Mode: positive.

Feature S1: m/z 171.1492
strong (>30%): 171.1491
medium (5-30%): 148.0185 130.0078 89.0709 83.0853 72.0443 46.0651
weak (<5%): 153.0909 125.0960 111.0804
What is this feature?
Ion C9H19N2O+, likely [M+H]+ of C9H18N2O; structure open. Observed at 231 s.
Assigned peaks: 171.1491 precursor; 125.0960 C8H13O+ (CH6N2 lost); 111.0804 C7H11O+ (C2H8N2 lost); 89.0709 C3H9N2O+ (C6H10 lost); 83.0853 C6H11+ (C3H8N2O lost); 72.0443 C3H6NO+ (C6H13N lost); 46.0651 C2H8N+ (C7H11NO lost)
Ranked candidates for C9H18N2O [M+H]+: 3-Cyclohexyl-1,1-dimethylurea, CN(C)C(=O)NC1CCCCC1: 0.44; none of these: 0.56

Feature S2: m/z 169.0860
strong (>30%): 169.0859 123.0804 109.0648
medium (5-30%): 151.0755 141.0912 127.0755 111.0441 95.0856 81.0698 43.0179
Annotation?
Ion C9H13O3+, likely [M+H]+ of C9H12O3; structure open. Observed at 233 s.
Assigned peaks: 169.0859 precursor; 151.0755 C9H11O2+ (H2O lost); 141.0912 C8H13O2+ (CO lost); 127.0755 C7H11O2+ (C2H2O lost); 123.0804 C8H11O+ (CH2O2 lost); 111.0441 C6H7O2+ (C3H6O lost); 109.0648 C7H9O+ (C2H4O2 lost); 95.0856 C7H11+ (C2H2O3 lost); 81.0698 C6H9+ (C3H4O3 lost); 43.0179 C2H3O+ (C7H10O2 lost)
Ranked candidates for C9H12O3 [M+H]+: 3-methyl-2-(3-oxobutyl)-2H-furan-5-one, CC(=O)CCC1OC(=O)C=C1C: 0.27; 3,5-dimethyl-5-(2-oxopropyl)furan-2-one, CC(=O)CC1(C)C=C(C)C(=O)O1: 0.14; CC(=O)CCC1=C(C)COC1=O (in silico): 0.05; none of these: 0.54

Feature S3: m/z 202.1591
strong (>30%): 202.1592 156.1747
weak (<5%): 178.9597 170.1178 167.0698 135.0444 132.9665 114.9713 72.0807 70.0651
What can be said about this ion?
No confident match or formula. Observed at 235 s.

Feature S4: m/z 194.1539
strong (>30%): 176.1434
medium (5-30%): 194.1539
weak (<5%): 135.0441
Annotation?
Ion C12H20NO+, likely [M+H]+ of C12H19NO; structure open. Observed at 236 s.
Assigned peaks: 194.1539 precursor; 176.1434 C12H18N+ (H2O lost)
Ranked candidates for C12H19NO [M+H]+: Etafedrine, CCN(C)C(C)C(O)c1ccccc1: 0.29; 2-(methylamino)-1-(4-propan-2-ylphenyl)ethanol, CNCC(O)c1ccc(C(C)C)cc1: 0.06; 2-(butylamino)-1-phenylethanol, CCCCNCC(O)c1ccccc1: 0.03; none of these: 0.62

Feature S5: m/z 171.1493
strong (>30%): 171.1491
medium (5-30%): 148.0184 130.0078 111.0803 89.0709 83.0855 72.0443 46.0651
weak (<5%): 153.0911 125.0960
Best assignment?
Ion C9H19N2O+, likely [M+H]+ of C9H18N2O; structure open. Observed at 237 s.
Assigned peaks: 171.1491 precursor; 125.0960 C8H13O+ (CH6N2 lost); 111.0803 C7H11O+ (C2H8N2 lost); 89.0709 C3H9N2O+ (C6H10 lost); 83.0855 C6H11+ (C3H8N2O lost); 72.0443 C3H6NO+ (C6H13N lost); 46.0651 C2H8N+ (C7H11NO lost)
Ranked candidates for C9H18N2O [M+H]+: 3-Cyclohexyl-1,1-dimethylurea, CN(C)C(=O)NC1CCCCC1: 0.44; none of these: 0.56

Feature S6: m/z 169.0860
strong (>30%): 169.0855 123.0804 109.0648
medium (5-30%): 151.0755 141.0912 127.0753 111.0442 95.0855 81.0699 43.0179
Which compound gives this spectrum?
Ion C9H13O3+, likely [M+H]+ of C9H12O3; structure open. Observed at 239 s.
Assigned peaks: 169.0855 precursor; 151.0755 C9H11O2+ (H2O lost); 141.0912 C8H13O2+ (CO lost); 127.0753 C7H11O2+ (C2H2O lost); 123.0804 C8H11O+ (CH2O2 lost); 111.0442 C6H7O2+ (C3H6O lost); 109.0648 C7H9O+ (C2H4O2 lost); 95.0855 C7H11+ (C2H2O3 lost); 81.0699 C6H9+ (C3H4O3 lost); 43.0179 C2H3O+ (C7H10O2 lost)
Ranked candidates for C9H12O3 [M+H]+: 3-methyl-2-(3-oxobutyl)-2H-furan-5-one, CC(=O)CCC1OC(=O)C=C1C: 0.27; 3,5-dimethyl-5-(2-oxopropyl)furan-2-one, CC(=O)CC1(C)C=C(C)C(=O)O1: 0.14; CC(=O)CCC1=C(C)COC1=O (in silico): 0.05; none of these: 0.54

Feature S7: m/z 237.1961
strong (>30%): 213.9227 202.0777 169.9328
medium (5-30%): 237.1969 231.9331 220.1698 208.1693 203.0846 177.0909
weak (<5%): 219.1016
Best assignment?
No confident match or formula. Observed at 241 s.

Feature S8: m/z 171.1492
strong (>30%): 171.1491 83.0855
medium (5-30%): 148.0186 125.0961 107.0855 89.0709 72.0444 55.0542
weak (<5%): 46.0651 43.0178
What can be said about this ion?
Ion C9H19N2O+, likely [M+H]+ of C9H18N2O; structure open. Observed at 243 s.
Assigned peaks: 171.1491 precursor; 125.0961 C8H13O+ (CH6N2 lost); 107.0855 C8H11+ (CH8N2O lost); 89.0709 C3H9N2O+ (C6H10 lost); 83.0855 C6H11+ (C3H8N2O lost); 72.0444 C3H6NO+ (C6H13N lost); 55.0542 C4H7+ (C5H12N2O lost); 46.0651 C2H8N+ (C7H11NO lost); 43.0178 C2H3O+ (C7H16N2 lost)
Ranked candidates for C9H18N2O [M+H]+: 3-Cyclohexyl-1,1-dimethylurea, CN(C)C(=O)NC1CCCCC1: 0.17; 1-Cyclohexyl-3-ethylurea, CCNC(=O)NC1CCCCC1: 0.05; none of these: 0.78

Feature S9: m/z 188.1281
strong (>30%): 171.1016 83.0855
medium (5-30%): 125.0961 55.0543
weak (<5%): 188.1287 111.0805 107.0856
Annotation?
Ion C9H18NO3+, likely [M+NH4]+ of C9H14O3; structure open. Observed at 245 s.
Assigned peaks: 188.1287 precursor; 171.1016 C9H15O3+ (NH3 lost); 125.0961 C8H13O+ (CH5NO2 lost); 107.0856 C8H11+ (CH7NO3 lost); 83.0855 C6H11+ (C3H7NO3 lost); 55.0543 C4H7+ (C5H11NO3 lost)

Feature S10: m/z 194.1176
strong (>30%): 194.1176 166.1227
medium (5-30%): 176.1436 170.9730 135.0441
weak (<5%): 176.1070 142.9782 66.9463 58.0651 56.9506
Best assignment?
Ion C11H16NO2+, likely [M+H]+ of C11H15NO2; structure open. Observed at 247 s.
Assigned peaks: 194.1176 precursor; 176.1070 C11H14NO+ (H2O lost); 166.1227 C10H16NO+ (CO lost); 135.0441 C8H7O2+ (C3H9N lost); 58.0651 C3H8N+ (C8H8O2 lost)

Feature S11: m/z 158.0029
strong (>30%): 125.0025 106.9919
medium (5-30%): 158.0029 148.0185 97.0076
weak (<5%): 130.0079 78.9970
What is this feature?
No annotation. Observed at 247 s.

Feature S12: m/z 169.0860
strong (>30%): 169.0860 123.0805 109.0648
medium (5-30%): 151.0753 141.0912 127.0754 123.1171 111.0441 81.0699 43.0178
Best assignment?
Ion C9H13O3+, likely [M+H]+ of C9H12O3; structure open. Observed at 250 s.
Assigned peaks: 169.0860 precursor; 151.0753 C9H11O2+ (H2O lost); 141.0912 C8H13O2+ (CO lost); 127.0754 C7H11O2+ (C2H2O lost); 123.0805 C8H11O+ (CH2O2 lost); 111.0441 C6H7O2+ (C3H6O lost); 109.0648 C7H9O+ (C2H4O2 lost); 81.0699 C6H9+ (C3H4O3 lost); 43.0178 C2H3O+ (C7H10O2 lost)
Ranked candidates for C9H12O3 [M+H]+: 3-methyl-2-(3-oxobutyl)-2H-furan-5-one, CC(=O)CCC1OC(=O)C=C1C: 0.27; 3,5-dimethyl-5-(2-oxopropyl)furan-2-one, CC(=O)CC1(C)C=C(C)C(=O)O1: 0.14; CC(=O)CCC1=C(C)COC1=O (in silico): 0.05; none of these: 0.54

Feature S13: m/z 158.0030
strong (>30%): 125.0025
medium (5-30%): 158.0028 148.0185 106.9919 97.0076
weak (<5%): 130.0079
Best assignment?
No confident match or formula. Observed at 253 s.

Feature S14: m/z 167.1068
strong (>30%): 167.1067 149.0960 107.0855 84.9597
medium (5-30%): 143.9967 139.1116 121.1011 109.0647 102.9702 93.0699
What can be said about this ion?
The ion is C10H15O2+. Observed at 256 s.
Assigned peaks: 167.1067 precursor; 149.0960 C10H13O+ (H2O lost); 139.1116 C9H15O+ (CO lost); 121.1011 C9H13+ (CH2O2 lost); 109.0647 C7H9O+ (C3H6O lost); 107.0855 C8H11+ (C2H4O2 lost); 93.0699 C7H9+ (C3H6O2 lost)

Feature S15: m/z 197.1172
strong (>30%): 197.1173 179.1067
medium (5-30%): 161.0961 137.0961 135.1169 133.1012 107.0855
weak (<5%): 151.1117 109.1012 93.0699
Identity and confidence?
Level 2: Loliolide | C11H16O3 | [M+H]+ | CC1(C)CC(O)CC2(C)OC(=O)C=C12. Observed at 259 s.
Assigned peaks: 197.1173 precursor; 179.1067 C11H15O2+ (H2O lost); 161.0961 C11H13O+ (2 H2O lost); 151.1117 C10H15O+ (CH2O2 lost); 137.0961 C9H13O+ (C2H4O2 lost); 135.1169 C10H15+ (CH2O3 lost); 133.1012 C10H13+ (CH2O2 + H2O lost); 109.1012 C8H13+ (C3H4O3 lost); 107.0855 C8H11+ (C3H6O3 lost); 93.0699 C7H9+ (C4H8O3 lost)

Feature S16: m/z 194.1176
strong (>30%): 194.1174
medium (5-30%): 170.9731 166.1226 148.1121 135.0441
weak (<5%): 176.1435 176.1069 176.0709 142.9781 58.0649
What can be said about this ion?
Ion C11H16NO2+, likely [M+H]+ of C11H15NO2; structure open. Observed at 260 s.
Assigned peaks: 194.1174 precursor; 176.1069 C11H14NO+ (H2O lost); 166.1226 C10H16NO+ (CO lost); 148.1121 C10H14N+ (CH2O2 lost); 135.0441 C8H7O2+ (C3H9N lost); 58.0649 C3H8N+ (C8H8O2 lost)

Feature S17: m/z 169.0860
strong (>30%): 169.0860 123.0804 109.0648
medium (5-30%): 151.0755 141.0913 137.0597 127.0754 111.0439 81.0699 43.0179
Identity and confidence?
The ion is C9H13O3+. Observed at 262 s.
Assigned peaks: 169.0860 precursor; 151.0755 C9H11O2+ (H2O lost); 141.0913 C8H13O2+ (CO lost); 137.0597 C8H9O2+ (CH4O lost); 127.0754 C7H11O2+ (C2H2O lost); 123.0804 C8H11O+ (CH2O2 lost); 111.0439 C6H7O2+ (C3H6O lost); 109.0648 C7H9O+ (C2H4O2 lost); 81.0699 C6H9+ (C3H4O3 lost); 43.0179 C2H3O+ (C7H10O2 lost)

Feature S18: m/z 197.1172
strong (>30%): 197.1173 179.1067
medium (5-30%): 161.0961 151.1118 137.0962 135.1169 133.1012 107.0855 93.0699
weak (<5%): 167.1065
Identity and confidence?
C11H16O3, seen as [M+H]+. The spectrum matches Loliolide, CC1(C)CC(O)CC2(C)OC(=O)C=C12 (MSI level 2). No standard was run, so an isomer is possible. Observed at 265 s.
Assigned peaks: 197.1173 precursor; 179.1067 C11H15O2+ (H2O lost); 161.0961 C11H13O+ (2 H2O lost); 151.1118 C10H15O+ (CH2O2 lost); 137.0962 C9H13O+ (C2H4O2 lost); 135.1169 C10H15+ (CH2O3 lost); 133.1012 C10H13+ (CH2O2 + H2O lost); 107.0855 C8H11+ (C3H6O3 lost); 93.0699 C7H9+ (C4H8O3 lost)

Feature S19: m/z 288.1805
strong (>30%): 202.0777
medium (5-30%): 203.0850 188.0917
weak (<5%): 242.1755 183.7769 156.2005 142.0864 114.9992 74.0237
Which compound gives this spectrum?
Not annotated. Observed at 266 s.

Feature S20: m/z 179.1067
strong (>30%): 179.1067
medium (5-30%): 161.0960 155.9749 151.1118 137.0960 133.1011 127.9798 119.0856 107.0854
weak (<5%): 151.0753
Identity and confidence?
The ion is C11H15O2+. Observed at 266 s.
Assigned peaks: 179.1067 precursor; 161.0960 C11H13O+ (H2O lost); 151.1118 C10H15O+ (CO lost); 151.0753 C9H11O2+ (C2H4 lost); 137.0960 C9H13O+ (C2H2O lost); 133.1011 C10H13+ (CH2O2 lost); 119.0856 C9H11+ (C2H4O2 lost); 107.0854 C8H11+ (C3H4O2 lost)

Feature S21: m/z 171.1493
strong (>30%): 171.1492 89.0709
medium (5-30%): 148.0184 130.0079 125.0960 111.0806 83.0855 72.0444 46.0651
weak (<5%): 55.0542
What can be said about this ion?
Ion C9H19N2O+, likely [M+H]+ of C9H18N2O; structure open. Observed at 268 s.
Assigned peaks: 171.1492 precursor; 125.0960 C8H13O+ (CH6N2 lost); 111.0806 C7H11O+ (C2H8N2 lost); 89.0709 C3H9N2O+ (C6H10 lost); 83.0855 C6H11+ (C3H8N2O lost); 72.0444 C3H6NO+ (C6H13N lost); 55.0542 C4H7+ (C5H12N2O lost); 46.0651 C2H8N+ (C7H11NO lost)
Ranked candidates for C9H18N2O [M+H]+: 3-Cyclohexyl-1,1-dimethylurea, CN(C)C(=O)NC1CCCCC1: 0.44; none of these: 0.56

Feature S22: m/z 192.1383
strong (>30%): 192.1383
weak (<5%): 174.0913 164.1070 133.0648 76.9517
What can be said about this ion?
Ion C12H18NO+, likely [M+H]+ of C12H17NO; structure open. Observed at 268 s.
Assigned peaks: 192.1383 precursor; 164.1070 C10H14NO+ (C2H4 lost); 133.0648 C9H9O+ (C3H9N lost)

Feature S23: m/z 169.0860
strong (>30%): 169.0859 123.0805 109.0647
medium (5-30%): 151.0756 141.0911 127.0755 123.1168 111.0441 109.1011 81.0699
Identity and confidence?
The ion is C9H13O3+. Observed at 268 s.
Assigned peaks: 169.0859 precursor; 151.0756 C9H11O2+ (H2O lost); 141.0911 C8H13O2+ (CO lost); 127.0755 C7H11O2+ (C2H2O lost); 123.0805 C8H11O+ (CH2O2 lost); 111.0441 C6H7O2+ (C3H6O lost); 109.0647 C7H9O+ (C2H4O2 lost); 81.0699 C6H9+ (C3H4O3 lost)

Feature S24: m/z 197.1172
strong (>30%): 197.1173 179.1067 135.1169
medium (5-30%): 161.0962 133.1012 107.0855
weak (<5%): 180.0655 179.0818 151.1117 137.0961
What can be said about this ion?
[M+H]+ of Loliolide (C11H16O3); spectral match. CC12CC(O)CC(C)(C)C1=CC(=O)O2. Observed at 271 s.
Assigned peaks: 197.1173 precursor; 179.1067 C11H15O2+ (H2O lost); 161.0962 C11H13O+ (2 H2O lost); 151.1117 C10H15O+ (CH2O2 lost); 137.0961 C9H13O+ (C2H4O2 lost); 135.1169 C10H15+ (CH2O3 lost); 133.1012 C10H13+ (CH2O2 + H2O lost); 107.0855 C8H11+ (C3H6O3 lost)

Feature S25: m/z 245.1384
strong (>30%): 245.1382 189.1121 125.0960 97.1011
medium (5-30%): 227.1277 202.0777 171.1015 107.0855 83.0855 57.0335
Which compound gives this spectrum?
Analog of Diethyl 2-methyl-3-oxosuccinate (CCOC(=O)C(=O)C(C)C(=O)OCC); mass difference +42.0470, +C3H6. Likely C12H20O5, observed as [M+H]+. Treat the relationship as a lead only. Observed at 273 s.
Assigned peaks: 245.1382 precursor; 189.1121 C9H17O4+ (C3H4O lost); 171.1015 C9H15O3+ (C3H6O2 lost); 125.0960 C8H13O+ (C4H8O4 lost); 107.0855 C8H11+ (C4H10O5 lost); 97.1011 C7H13+ (C5H8O5 lost); 83.0855 C6H11+ (C6H10O5 lost); 57.0335 C3H5O+ (C9H16O4 lost)

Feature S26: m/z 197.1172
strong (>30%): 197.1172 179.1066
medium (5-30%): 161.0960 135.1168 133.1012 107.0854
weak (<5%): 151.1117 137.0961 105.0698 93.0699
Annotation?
Level 2: Loliolide | C11H16O3 | [M+H]+ | CC1(C)CC(O)CC2(C)OC(=O)C=C12 No standard was run, so an isomer is possible. Observed at 277 s.
Assigned peaks: 197.1172 precursor; 179.1066 C11H15O2+ (H2O lost); 161.0960 C11H13O+ (2 H2O lost); 151.1117 C10H15O+ (CH2O2 lost); 137.0961 C9H13O+ (C2H4O2 lost); 135.1168 C10H15+ (CH2O3 lost); 133.1012 C10H13+ (CH2O2 + H2O lost); 107.0854 C8H11+ (C3H6O3 lost); 105.0698 C8H9+ (C3H8O3 lost); 93.0699 C7H9+ (C4H8O3 lost)

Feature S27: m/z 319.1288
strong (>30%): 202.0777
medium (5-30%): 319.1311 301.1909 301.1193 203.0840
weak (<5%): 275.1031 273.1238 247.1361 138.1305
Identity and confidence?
Unknown. Observed at 278 s.

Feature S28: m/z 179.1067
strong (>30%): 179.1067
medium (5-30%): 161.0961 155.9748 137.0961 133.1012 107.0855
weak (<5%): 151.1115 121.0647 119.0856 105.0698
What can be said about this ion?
The ion is C11H15O2+. Observed at 279 s.
Assigned peaks: 179.1067 precursor; 161.0961 C11H13O+ (H2O lost); 151.1115 C10H15O+ (CO lost); 137.0961 C9H13O+ (C2H2O lost); 133.1012 C10H13+ (CH2O2 lost); 121.0647 C8H9O+ (C3H6O lost); 119.0856 C9H11+ (C2H4O2 lost); 107.0855 C8H11+ (C3H4O2 lost); 105.0698 C8H9+ (C3H6O2 lost)

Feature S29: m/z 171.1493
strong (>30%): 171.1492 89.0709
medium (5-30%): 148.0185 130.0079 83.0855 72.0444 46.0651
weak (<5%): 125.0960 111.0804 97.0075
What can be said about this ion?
Ion C9H19N2O+, likely [M+H]+ of C9H18N2O; structure open. Observed at 280 s.
Assigned peaks: 171.1492 precursor; 125.0960 C8H13O+ (CH6N2 lost); 111.0804 C7H11O+ (C2H8N2 lost); 89.0709 C3H9N2O+ (C6H10 lost); 83.0855 C6H11+ (C3H8N2O lost); 72.0444 C3H6NO+ (C6H13N lost); 46.0651 C2H8N+ (C7H11NO lost)
Ranked candidates for C9H18N2O [M+H]+: 3-Cyclohexyl-1,1-dimethylurea, CN(C)C(=O)NC1CCCCC1: 0.44; none of these: 0.56

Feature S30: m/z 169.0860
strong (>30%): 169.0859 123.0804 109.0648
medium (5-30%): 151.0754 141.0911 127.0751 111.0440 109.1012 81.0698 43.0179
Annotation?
Ion C9H13O3+, likely [M+H]+ of C9H12O3; structure open. Observed at 281 s.
Assigned peaks: 169.0859 precursor; 151.0754 C9H11O2+ (H2O lost); 141.0911 C8H13O2+ (CO lost); 127.0751 C7H11O2+ (C2H2O lost); 123.0804 C8H11O+ (CH2O2 lost); 111.0440 C6H7O2+ (C3H6O lost); 109.0648 C7H9O+ (C2H4O2 lost); 81.0698 C6H9+ (C3H4O3 lost); 43.0179 C2H3O+ (C7H10O2 lost)
Ranked candidates for C9H12O3 [M+H]+: 3-methyl-2-(3-oxobutyl)-2H-furan-5-one, CC(=O)CCC1OC(=O)C=C1C: 0.27; 3,5-dimethyl-5-(2-oxopropyl)furan-2-one, CC(=O)CC1(C)C=C(C)C(=O)O1: 0.14; CC(=O)CCC1=C(C)COC1=O (in silico): 0.05; none of these: 0.54

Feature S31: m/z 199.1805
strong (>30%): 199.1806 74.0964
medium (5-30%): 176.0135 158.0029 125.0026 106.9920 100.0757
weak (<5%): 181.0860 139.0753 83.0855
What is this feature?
Ion C11H23N2O+, likely [M+H]+ of C11H22N2O; structure open. Class: Organic carbonic acids and derivatives. Observed at 281 s.
Assigned peaks: 199.1806 precursor; 100.0757 C5H10NO+ (C6H13N lost); 83.0855 C6H11+ (C5H12N2O lost); 74.0964 C4H12N+ (C7H11NO lost)
Ranked candidates for C11H22N2O [M+H]+: 3-cyclohexyl-1,1-diethylurea, CCN(CC)C(=O)NC1CCCCC1: 0.46; none of these: 0.54

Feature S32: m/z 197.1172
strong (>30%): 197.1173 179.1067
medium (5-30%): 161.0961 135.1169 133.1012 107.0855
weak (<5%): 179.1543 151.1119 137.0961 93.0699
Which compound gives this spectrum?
C11H16O3, seen as [M+H]+. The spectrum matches Loliolide, C1C(O)CC2(C)OC(=O)C=C2C1(C)C (MSI level 2). Observed at 283 s.
Assigned peaks: 197.1173 precursor; 179.1067 C11H15O2+ (H2O lost); 161.0961 C11H13O+ (2 H2O lost); 151.1119 C10H15O+ (CH2O2 lost); 137.0961 C9H13O+ (C2H4O2 lost); 135.1169 C10H15+ (CH2O3 lost); 133.1012 C10H13+ (CH2O2 + H2O lost); 107.0855 C8H11+ (C3H6O3 lost); 93.0699 C7H9+ (C4H8O3 lost)

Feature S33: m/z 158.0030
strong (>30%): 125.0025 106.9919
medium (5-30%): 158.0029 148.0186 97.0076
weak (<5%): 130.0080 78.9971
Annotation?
Unassigned. Observed at 283 s.

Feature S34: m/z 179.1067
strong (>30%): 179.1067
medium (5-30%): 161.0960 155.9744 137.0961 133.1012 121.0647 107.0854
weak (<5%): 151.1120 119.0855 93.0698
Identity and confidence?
The ion is C11H15O2+. Observed at 285 s.
Assigned peaks: 179.1067 precursor; 161.0960 C11H13O+ (H2O lost); 151.1120 C10H15O+ (CO lost); 137.0961 C9H13O+ (C2H2O lost); 133.1012 C10H13+ (CH2O2 lost); 121.0647 C8H9O+ (C3H6O lost); 119.0855 C9H11+ (C2H4O2 lost); 107.0854 C8H11+ (C3H4O2 lost); 93.0698 C7H9+ (C4H6O2 lost)

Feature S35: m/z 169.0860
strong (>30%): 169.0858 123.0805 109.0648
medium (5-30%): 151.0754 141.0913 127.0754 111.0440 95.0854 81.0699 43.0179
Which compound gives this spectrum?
Ion C9H13O3+, likely [M+H]+ of C9H12O3; structure open. Observed at 286 s.
Assigned peaks: 169.0858 precursor; 151.0754 C9H11O2+ (H2O lost); 141.0913 C8H13O2+ (CO lost); 127.0754 C7H11O2+ (C2H2O lost); 123.0805 C8H11O+ (CH2O2 lost); 111.0440 C6H7O2+ (C3H6O lost); 109.0648 C7H9O+ (C2H4O2 lost); 95.0854 C7H11+ (C2H2O3 lost); 81.0699 C6H9+ (C3H4O3 lost); 43.0179 C2H3O+ (C7H10O2 lost)
Ranked candidates for C9H12O3 [M+H]+: 3-methyl-2-(3-oxobutyl)-2H-furan-5-one, CC(=O)CCC1OC(=O)C=C1C: 0.27; 3,5-dimethyl-5-(2-oxopropyl)furan-2-one, CC(=O)CC1(C)C=C(C)C(=O)O1: 0.14; CC(=O)CCC1=C(C)COC1=O (in silico): 0.05; none of these: 0.54

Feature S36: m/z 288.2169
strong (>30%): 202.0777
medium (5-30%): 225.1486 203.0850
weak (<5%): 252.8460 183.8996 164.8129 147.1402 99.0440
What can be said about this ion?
Unknown. Observed at 288 s.

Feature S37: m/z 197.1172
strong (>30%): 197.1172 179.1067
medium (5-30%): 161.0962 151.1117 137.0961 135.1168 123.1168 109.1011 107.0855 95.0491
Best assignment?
[M+H]+, C11H16O3, CC1(C)CC(O)CC2(C)OC(=O)C=C12, Loliolide [level 2]. Observed at 289 s.
Assigned peaks: 197.1172 precursor; 179.1067 C11H15O2+ (H2O lost); 161.0962 C11H13O+ (2 H2O lost); 151.1117 C10H15O+ (CH2O2 lost); 137.0961 C9H13O+ (C2H4O2 lost); 135.1168 C10H15+ (CH2O3 lost); 123.1168 C9H15+ (C2H2O3 lost); 109.1011 C8H13+ (C3H4O3 lost); 107.0855 C8H11+ (C3H6O3 lost); 95.0491 C6H7O+ (C5H10O2 lost)

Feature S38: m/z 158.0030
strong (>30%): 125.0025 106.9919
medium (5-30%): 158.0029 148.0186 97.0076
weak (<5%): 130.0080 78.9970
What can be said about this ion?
Not annotated. Observed at 289 s.

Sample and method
Listed for the study as a whole: Synechococcus, environmental samples
Acquired on: Orbitrap Exploris 480
Material: algal extract only
Method: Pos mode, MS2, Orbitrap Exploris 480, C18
Title: DOM Interlab Ring Trial LCMS - Lab 26
Tags: LCMS, DOM, Algal, Interlab
